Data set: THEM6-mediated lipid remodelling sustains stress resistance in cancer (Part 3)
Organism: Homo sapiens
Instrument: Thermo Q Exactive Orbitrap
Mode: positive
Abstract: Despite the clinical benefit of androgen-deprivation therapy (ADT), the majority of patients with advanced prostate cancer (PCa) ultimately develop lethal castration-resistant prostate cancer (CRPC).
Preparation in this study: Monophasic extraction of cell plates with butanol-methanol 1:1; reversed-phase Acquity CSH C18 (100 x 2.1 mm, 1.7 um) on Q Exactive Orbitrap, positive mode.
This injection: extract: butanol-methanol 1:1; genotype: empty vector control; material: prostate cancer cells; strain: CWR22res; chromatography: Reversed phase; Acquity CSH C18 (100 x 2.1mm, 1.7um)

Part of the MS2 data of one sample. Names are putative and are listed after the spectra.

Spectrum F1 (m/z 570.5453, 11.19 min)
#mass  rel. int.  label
57.0336  3
71.9071  2
166.1224  2
199.8674  2
239.2354  2
240.2666  13
313.2724  100  C19H37O3+
344.7781  2
508.8405  3
512.0276  2
542.0332  3
Spectrum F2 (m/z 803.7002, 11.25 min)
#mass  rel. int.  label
184.0728  100  C5H15NO4P+
185.0764  8
Spectrum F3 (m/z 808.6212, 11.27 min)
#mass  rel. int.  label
109.1003  24  C8H13+
122.9158  25
129.0508  23
147.8266  23
190.1051  24
249.1600  24  C12H26O3P+
269.2249  29  C20H29+
361.2719  100  C23H37O3+
448.3536  61  C24H51NO4P+
Spectrum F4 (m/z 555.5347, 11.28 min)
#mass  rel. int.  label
52.9573  2
57.0305  2
57.0336  9  C3H5O+
57.0701  22  C4H9+
66.8837  2
71.0854  26  C5H11+
75.0439  8  C3H7O2+
85.1007  20  C6H13+
95.0852  6  C7H11+
97.1009  4
196.9073  3
207.2062  3
313.2368  6
313.2728  100  C19H37O3+
361.8158  3
452.1418  3
537.5238  23  C35H69O3+
Spectrum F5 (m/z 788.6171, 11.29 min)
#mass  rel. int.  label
67.9489  6
148.9991  6  C4H6O4P+
184.0726  100  C5H15NO4P+
419.7856  7
552.8918  6
Spectrum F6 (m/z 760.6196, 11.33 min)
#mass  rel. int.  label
57.0335  7  C3H5O+
57.0700  14  C4H9+
71.0855  21  C5H11+
85.1008  15  C6H13+
111.9727  4
184.0730  41  C5H15NO4P+
294.7546  4
340.2915  5
547.8358  5
580.2180  5
607.9054  6
619.6010  100  C41H79O3+
Spectrum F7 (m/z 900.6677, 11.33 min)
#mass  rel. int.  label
155.9202  7
171.9748  9
421.4780  7
560.1994  9
664.3997  10
715.6561  100  C47H87O4+
Spectrum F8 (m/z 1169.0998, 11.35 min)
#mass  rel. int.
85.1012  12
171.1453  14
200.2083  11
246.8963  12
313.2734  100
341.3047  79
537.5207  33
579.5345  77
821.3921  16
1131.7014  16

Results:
F1 (570.5453): Composition C35H72NO4+; not identified further. Likely class: Glycerolipids.
F2 (803.7002): C46H96N2O6P+; most likely C46H95N2O6P as [M+H]+. No structure assigned. Likely class: Sphingolipids.
F3 (808.6212): Composition C47H87NO7P+; not identified further. Likely class: Glycerophospholipids.
F4 (555.5347): Composition C35H71O4+; not identified further. Likely class: Glycerolipids.
F5 (788.6171): phosphatidylcholine; PC 36:1; C44H86NO8P; [M+H]+.
F6 (760.6196): Composition C43H87NO7P+; not identified further. Likely class: Glycerophospholipids.
F7 (900.6677): PS 44:2, C50H94NO10P, [M+H]+; phosphatidylserine by its class-specific fragments.
F8 (1169.0998): No confident match or formula.
